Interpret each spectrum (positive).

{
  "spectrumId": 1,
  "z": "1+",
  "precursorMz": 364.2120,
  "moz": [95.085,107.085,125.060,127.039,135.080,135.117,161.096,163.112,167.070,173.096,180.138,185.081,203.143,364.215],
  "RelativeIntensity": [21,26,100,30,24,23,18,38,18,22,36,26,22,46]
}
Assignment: Ion formula C20H30NO5+; adduct and structure open. RT = 6.0 min.
Annotated peaks: 95.085 C7H11+; 107.085 C8H11+; 125.060 C7H9O2+; 127.039 C6H7O3+; 135.080 C9H11O+; 135.117 C10H15+; 161.096 C11H13O+; 163.112 C11H15O+; 167.070 C9H11O3+ loss of C11H19NO2; 173.096 C12H13O+ loss of C8H17NO4; 180.138 C11H18NO+ loss of C9H12O4; 185.081 C9H13O4+ loss of C11H17NO; 203.143 C14H19O+ loss of C6H11NO4; 364.215 precursor

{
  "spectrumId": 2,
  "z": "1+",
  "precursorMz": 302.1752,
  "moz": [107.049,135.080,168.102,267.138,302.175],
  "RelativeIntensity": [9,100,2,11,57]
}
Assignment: Ion formula C18H24NO3+; adduct and structure open. Likely class: Benzene and substituted derivatives. RT = 6.1 min.
Annotated peaks: 107.049 C7H7O+ loss of C11H17NO2; 135.080 C9H11O+ loss of C9H13NO2; 267.138 C18H19O2+ loss of H2O + NH3; 302.175 precursor

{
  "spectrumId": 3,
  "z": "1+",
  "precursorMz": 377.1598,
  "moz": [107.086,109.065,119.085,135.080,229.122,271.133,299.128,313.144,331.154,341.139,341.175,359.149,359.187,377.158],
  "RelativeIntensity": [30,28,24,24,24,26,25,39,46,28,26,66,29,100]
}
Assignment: Ion formula C20H25O7+; adduct and structure open. RT = 6.1 min.
Annotated peaks: 107.086 C8H11+; 109.065 C7H9O+; 119.085 C9H11+; 135.080 C9H11O+; 229.122 C15H17O2+ loss of C5H8O5; 271.133 C17H19O3+ loss of C3H6O4; 299.128 C18H19O4+ loss of C2H6O3; 313.144 C19H21O4+ loss of CH2O2 + H2O; 331.154 C19H23O5+ loss of CH2O2; 341.139 C20H21O5+ loss of 2 H2O; 359.149 C20H23O6+ loss of H2O; 377.158 precursor

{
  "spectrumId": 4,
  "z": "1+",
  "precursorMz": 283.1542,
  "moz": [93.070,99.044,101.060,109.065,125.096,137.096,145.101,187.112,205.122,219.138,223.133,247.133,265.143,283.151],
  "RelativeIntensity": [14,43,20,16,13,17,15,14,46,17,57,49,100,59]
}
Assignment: Not annotated. RT = 5.9 min

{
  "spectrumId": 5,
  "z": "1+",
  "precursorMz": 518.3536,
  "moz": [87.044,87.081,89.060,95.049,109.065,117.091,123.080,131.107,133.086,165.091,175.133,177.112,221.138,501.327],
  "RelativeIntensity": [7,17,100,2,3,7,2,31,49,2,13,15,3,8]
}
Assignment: Ion C23H52NO11+, likely [M+NH4]+ of C23H48O11; structure open. RT = 5.9 min.
Annotated peaks: 87.044 C4H7O2+; 87.081 C5H11O+; 89.060 C4H9O2+; 117.091 C6H13O2+; 131.107 C7H15O2+; 175.133 C9H19O3+; 177.112 C8H17O4+; 501.327 C23H49O11+ loss of NH3
Candidates for C23H48O11 [M+NH4]+, with the chance of each: CCCOCCOCCOCCOCCOCCOCCOCCOCCOCCOCCO 0.22; CC(C)OCCOCCOCCOCCOCCOCCOCCOCCOCCOCCO 0.18; something else 0.60

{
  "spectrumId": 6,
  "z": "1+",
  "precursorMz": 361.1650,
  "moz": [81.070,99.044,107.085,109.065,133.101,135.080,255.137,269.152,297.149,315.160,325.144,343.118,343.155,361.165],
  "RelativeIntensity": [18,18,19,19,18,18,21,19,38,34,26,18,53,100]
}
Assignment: Ion formula C20H25O6+; adduct and structure open. RT = 6.1 min.
Annotated peaks: 81.070 C6H9+; 99.044 C5H7O2+; 107.085 C8H11+; 109.065 C7H9O+; 135.080 C9H11O+; 255.137 C17H19O2+ loss of C3H6O4; 297.149 C19H21O3+ loss of CH2O2 + H2O; 315.160 C19H23O4+ loss of CH2O2; 325.144 C20H21O4+ loss of 2 H2O; 343.155 C20H23O5+ loss of H2O; 361.165 precursor

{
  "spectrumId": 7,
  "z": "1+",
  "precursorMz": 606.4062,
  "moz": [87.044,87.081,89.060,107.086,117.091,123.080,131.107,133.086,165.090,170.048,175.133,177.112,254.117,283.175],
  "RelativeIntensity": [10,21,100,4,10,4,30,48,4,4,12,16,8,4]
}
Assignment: Ion C27H60NO13+, likely [M+NH4]+ of C27H56O13; structure open. Likely class: Organooxygen compounds. RT = 6.1 min.
Annotated peaks: 87.044 C4H7O2+; 87.081 C5H11O+; 89.060 C4H9O2+; 117.091 C6H13O2+; 131.107 C7H15O2+; 175.133 C9H19O3+; 177.112 C8H17O4+; 254.117 C16H16NO2+; 283.175 C12H27O7+
Candidates for C27H56O13 [M+NH4]+, with the chance of each: CCCOCCOCCOCCOCCOCCOCCOCCOCCOCCOCCOCCOCCO 0.28; CC(C)OCCOCCOCCOCCOCCOCCOCCOCCOCCOCCOCCOCCO 0.24; something else 0.48

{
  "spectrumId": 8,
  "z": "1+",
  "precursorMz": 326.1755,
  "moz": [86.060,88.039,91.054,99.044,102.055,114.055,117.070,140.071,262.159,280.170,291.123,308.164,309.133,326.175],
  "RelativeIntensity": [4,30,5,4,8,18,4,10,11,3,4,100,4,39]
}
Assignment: Ion C20H24NO3+, likely [M+H]+ of C20H23NO3; structure open. RT = 5.9 min.
Annotated peaks: 88.039 C3H6NO2+; 91.054 C7H7+; 102.055 C4H8NO2+; 114.055 C5H8NO2+; 140.071 C7H10NO2+ loss of C13H14O; 262.159 C19H20N+ loss of CH2O2 + H2O; 308.164 C20H22NO2+ loss of H2O; 326.175 precursor
Candidates for C20H23NO3 [M+H]+, with the chance of each: O=C(O)CN1CCC(C(O)(c2ccccc2)c2ccccc2)CC1 (in silico) 0.17; something else 0.83

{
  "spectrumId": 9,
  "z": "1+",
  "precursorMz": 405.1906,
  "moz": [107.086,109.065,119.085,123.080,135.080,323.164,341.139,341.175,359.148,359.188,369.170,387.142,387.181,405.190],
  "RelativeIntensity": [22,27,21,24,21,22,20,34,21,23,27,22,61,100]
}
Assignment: Ion C22H29O7+, likely [M+H]+ of C22H28O7; structure open. RT = 6.1 min.
Annotated peaks: 107.086 C8H11+; 109.065 C7H9O+; 119.085 C9H11+; 123.080 C8H11O+; 135.080 C9H11O+; 323.164 C21H23O3+ loss of CH6O4; 341.139 C20H21O5+ loss of C2H8O2; 341.175 C21H25O4+ loss of CH2O2 + H2O; 359.148 C20H23O6+ loss of C2H6O; 369.170 C22H25O5+ loss of 2 H2O; 387.181 C22H27O6+ loss of H2O; 405.190 precursor

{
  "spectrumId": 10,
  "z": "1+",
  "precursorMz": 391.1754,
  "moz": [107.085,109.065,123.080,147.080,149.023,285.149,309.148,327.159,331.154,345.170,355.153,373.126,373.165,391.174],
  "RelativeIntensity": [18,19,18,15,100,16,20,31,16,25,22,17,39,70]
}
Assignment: Ion formula C21H27O7+; adduct and structure open. RT = 6.0 min.
Annotated peaks: 107.085 C8H11+; 109.065 C7H9O+; 123.080 C8H11O+; 147.080 C10H11O+; 149.023 C8H5O3+; 285.149 C18H21O3+ loss of C3H6O4; 309.148 C20H21O3+ loss of CH6O4; 327.159 C20H23O4+ loss of CH2O2 + H2O; 331.154 C19H23O5+ loss of C2H4O2; 345.170 C20H25O5+ loss of CH2O2; 355.153 C21H23O5+ loss of 2 H2O; 373.165 C21H25O6+ loss of H2O; 391.174 precursor

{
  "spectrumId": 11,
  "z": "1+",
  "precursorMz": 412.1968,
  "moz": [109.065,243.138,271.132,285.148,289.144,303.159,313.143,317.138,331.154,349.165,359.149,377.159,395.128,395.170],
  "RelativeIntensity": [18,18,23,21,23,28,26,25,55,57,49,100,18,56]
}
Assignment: Ion C20H30NO8+, likely [M+NH4]+ of C20H26O8; structure open. RT = 5.9 min.
Annotated peaks: 109.065 C7H9O+; 243.138 C16H19O2+ loss of C4H11NO6; 271.132 C17H19O3+ loss of C3H11NO5; 285.148 C18H21O3+ loss of C2H9NO5; 289.144 C17H21O4+ loss of C3H9NO4; 303.159 C18H23O4+ loss of C2H7NO4; 313.143 C19H21O4+ loss of CH9NO4; 317.138 C18H21O5+ loss of C2H9NO3; 331.154 C19H23O5+ loss of CH7NO3; 349.165 C19H25O6+ loss of CH5NO2; 359.149 C20H23O6+ loss of 2 H2O + NH3; 377.159 C20H25O7+ loss of H2O + NH3; 395.170 C20H27O8+ loss of NH3

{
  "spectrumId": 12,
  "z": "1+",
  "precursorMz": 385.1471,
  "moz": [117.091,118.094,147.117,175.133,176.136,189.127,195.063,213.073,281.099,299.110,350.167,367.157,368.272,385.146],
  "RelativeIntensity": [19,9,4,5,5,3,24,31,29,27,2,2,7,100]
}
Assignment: Ion C16H26NaO9+, likely [M+Na]+ of C16H26O9; structure open. RT = 6.2 min.
Annotated peaks: 117.091 C6H13O2+; 147.117 C11H15+; 175.133 C9H19O3+; 189.127 C13H17O+ loss of C3H9NaO8; 195.063 C8H12NaO4+ loss of C8H14O5; 213.073 C8H14NaO5+ loss of C8H12O4; 281.099 C12H18NaO6+ loss of C4H8O3; 299.110 C12H20NaO7+ loss of C4H6O2; 385.146 precursor
Candidates for C16H26O9 [M+Na]+, with the chance of each: CC(O)CC(=O)OC(C)CC(=O)OC(C)CC(=O)OC(C)CC(=O)O 0.46; CCC(O)C(=O)OC(CC)C(=O)OC(CC)C(=O)OC(CC)C(=O)O 0.04; something else 0.50

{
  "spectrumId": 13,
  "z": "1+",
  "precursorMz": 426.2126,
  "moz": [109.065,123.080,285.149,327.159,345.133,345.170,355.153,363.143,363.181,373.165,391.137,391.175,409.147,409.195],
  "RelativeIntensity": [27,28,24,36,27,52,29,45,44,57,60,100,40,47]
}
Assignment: Ion formula C21H32NO8+; adduct and structure open. Likely class: Prenol lipids. RT = 6.0 min.
Annotated peaks: 109.065 C7H9O+; 123.080 C8H11O+; 285.149 C18H21O3+ loss of C3H11NO5; 327.159 C20H23O4+ loss of CH9NO4; 345.133 C19H21O6+ loss of C2H11NO2; 345.170 C20H25O5+ loss of CH7NO3; 355.153 C21H23O5+ loss of H9NO3; 363.143 C19H23O7+ loss of C2H9NO; 363.181 C20H27O6+ loss of CH5NO2; 373.165 C21H25O6+ loss of 2 H2O + NH3; 391.175 C21H27O7+ loss of H2O + NH3

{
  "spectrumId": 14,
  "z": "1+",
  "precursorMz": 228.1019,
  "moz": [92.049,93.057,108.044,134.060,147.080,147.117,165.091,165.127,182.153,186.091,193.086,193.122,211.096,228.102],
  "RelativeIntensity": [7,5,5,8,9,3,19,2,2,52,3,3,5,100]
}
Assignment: Ion formula C14H14NO2+; adduct and structure open. RT = 6.2 min.
Annotated peaks: 92.049 C6H6N+ loss of C8H8O2; 108.044 C6H6NO+ loss of C8H8O; 134.060 C8H8NO+ loss of C6H6O; 147.080 C10H11O+ loss of C4H3NO; 186.091 C12H12NO+ loss of C2H2O; 228.102 precursor

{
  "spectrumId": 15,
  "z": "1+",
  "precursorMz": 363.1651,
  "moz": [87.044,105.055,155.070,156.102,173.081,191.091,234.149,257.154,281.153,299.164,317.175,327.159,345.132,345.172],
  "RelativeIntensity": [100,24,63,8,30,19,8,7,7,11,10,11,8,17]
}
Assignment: Ion C16H27O9+, likely [M+H]+ of C16H26O9; structure open. RT = 6.2 min.
Annotated peaks: 87.044 C4H7O2+; 105.055 C4H9O3+; 155.070 C8H11O3+; 173.081 C8H13O4+ loss of C8H14O5; 191.091 C8H15O5+ loss of C8H12O4
Candidates for C16H26O9 [M+H]+, with the chance of each: CC(O)CC(=O)OC(C)CC(=O)OC(C)CC(=O)OC(C)CC(=O)O 0.50; something else 0.50

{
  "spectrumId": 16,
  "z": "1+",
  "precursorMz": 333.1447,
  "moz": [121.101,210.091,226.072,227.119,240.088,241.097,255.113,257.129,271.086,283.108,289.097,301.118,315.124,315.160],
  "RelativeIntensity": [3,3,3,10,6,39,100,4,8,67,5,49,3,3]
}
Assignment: Ion C17H21N2O5+, likely [M+H]+ of C17H20N2O5; structure open. RT = 6.0 min.
Annotated peaks: 241.097 C14H13N2O2+ loss of C3H8O3; 255.113 C15H15N2O2+ loss of C2H6O3; 257.129 C15H17N2O2+ loss of C2H4O3; 283.108 C16H15N2O3+ loss of CH6O2; 301.118 C16H17N2O4+ loss of CH4O

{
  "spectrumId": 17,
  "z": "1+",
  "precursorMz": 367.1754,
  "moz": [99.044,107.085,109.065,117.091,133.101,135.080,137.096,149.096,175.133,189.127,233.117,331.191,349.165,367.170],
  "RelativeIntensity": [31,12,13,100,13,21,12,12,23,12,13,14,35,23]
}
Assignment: Ion formula C19H27O7+; adduct and structure open. RT = 6.2 min.
Annotated peaks: 99.044 C5H7O2+; 107.085 C8H11+; 109.065 C7H9O+; 117.091 C6H13O2+; 135.080 C9H11O+; 137.096 C9H13O+; 149.096 C10H13O+; 175.133 C9H19O3+ loss of C10H8O4; 189.127 C13H17O+ loss of C6H10O6; 233.117 C14H17O3+ loss of C5H10O4; 349.165 C19H25O6+ loss of H2O

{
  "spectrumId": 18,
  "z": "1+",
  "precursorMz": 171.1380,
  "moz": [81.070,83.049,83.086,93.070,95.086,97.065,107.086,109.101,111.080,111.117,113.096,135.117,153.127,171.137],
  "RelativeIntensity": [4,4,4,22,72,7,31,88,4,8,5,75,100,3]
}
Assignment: Ion C10H19O2+, likely [M+H]+ of C10H18O2; structure open. RT = 6.3 min.
Annotated peaks: 81.070 C6H9+ loss of C4H10O2; 83.049 C5H7O+ loss of C5H12O; 83.086 C6H11+ loss of C4H8O2; 93.070 C7H9+ loss of C3H10O2; 95.086 C7H11+ loss of C3H8O2; 97.065 C6H9O+ loss of C4H10O; 107.086 C8H11+ loss of C2H8O2; 109.101 C8H13+ loss of C2H6O2; 111.080 C7H11O+ loss of C3H8O; 111.117 C8H15+ loss of C2H4O2; 113.096 C7H13O+ loss of C3H6O; 135.117 C10H15+ loss of 2 H2O; 153.127 C10H17O+ loss of H2O; 171.137 precursor
Candidates for C10H18O2 [M+H]+, with the chance of each: 3-propan-2-ylheptane-2,6-dione, CC(=O)CCC(C(C)=O)C(C)C 0.21; delta-Decalactone, CCCCCC1CCCC(=O)O1 0.08; decane-2,9-dione, CC(=O)CCCCCCC(C)=O 0.04; something else 0.67

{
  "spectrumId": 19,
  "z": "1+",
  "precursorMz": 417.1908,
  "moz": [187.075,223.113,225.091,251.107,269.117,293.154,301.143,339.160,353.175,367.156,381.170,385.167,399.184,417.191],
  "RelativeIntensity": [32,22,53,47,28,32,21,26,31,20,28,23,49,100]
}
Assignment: Ion formula C23H29O7+; adduct and structure open. RT = 6.2 min.
Annotated peaks: 187.075 C12H11O2+; 223.113 C16H15O+ loss of C7H14O6; 225.091 C15H13O2+ loss of C8H16O5; 251.107 C17H15O2+ loss of C6H14O5; 269.117 C17H17O3+ loss of C6H12O4; 293.154 C20H21O2+ loss of C3H8O5; 301.143 C18H21O4+ loss of C5H8O3; 339.160 C21H23O4+ loss of C2H6O3; 353.175 C22H25O4+ loss of CH2O2 + H2O; 381.170 C23H25O5+ loss of 2 H2O; 417.191 precursor

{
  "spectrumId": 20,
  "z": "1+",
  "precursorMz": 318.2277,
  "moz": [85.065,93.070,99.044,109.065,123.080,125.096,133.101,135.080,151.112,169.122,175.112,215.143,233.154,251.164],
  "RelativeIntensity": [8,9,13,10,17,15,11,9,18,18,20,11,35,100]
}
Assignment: Ion C16H32NO5+, likely [M+NH4]+ of C16H28O5; structure open. RT = 6.3 min.
Annotated peaks: 85.065 C5H9O+; 93.070 C7H9+; 99.044 C5H7O2+; 109.065 C7H9O+; 123.080 C8H11O+ loss of C8H21NO4; 125.096 C8H13O+ loss of C8H19NO4; 135.080 C9H11O+ loss of C7H21NO4; 151.112 C10H15O+ loss of C6H17NO4; 169.122 C10H17O2+ loss of C6H15NO3; 215.143 C15H19O+ loss of CH13NO4; 233.154 C15H21O2+ loss of CH11NO3; 251.164 C15H23O3+ loss of CH9NO2

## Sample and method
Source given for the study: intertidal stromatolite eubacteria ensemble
Instrument: Q Exactive
Material: pool water (dissolved organic matter)
Setting: stromatolite barrage pool
Site: S3
Method: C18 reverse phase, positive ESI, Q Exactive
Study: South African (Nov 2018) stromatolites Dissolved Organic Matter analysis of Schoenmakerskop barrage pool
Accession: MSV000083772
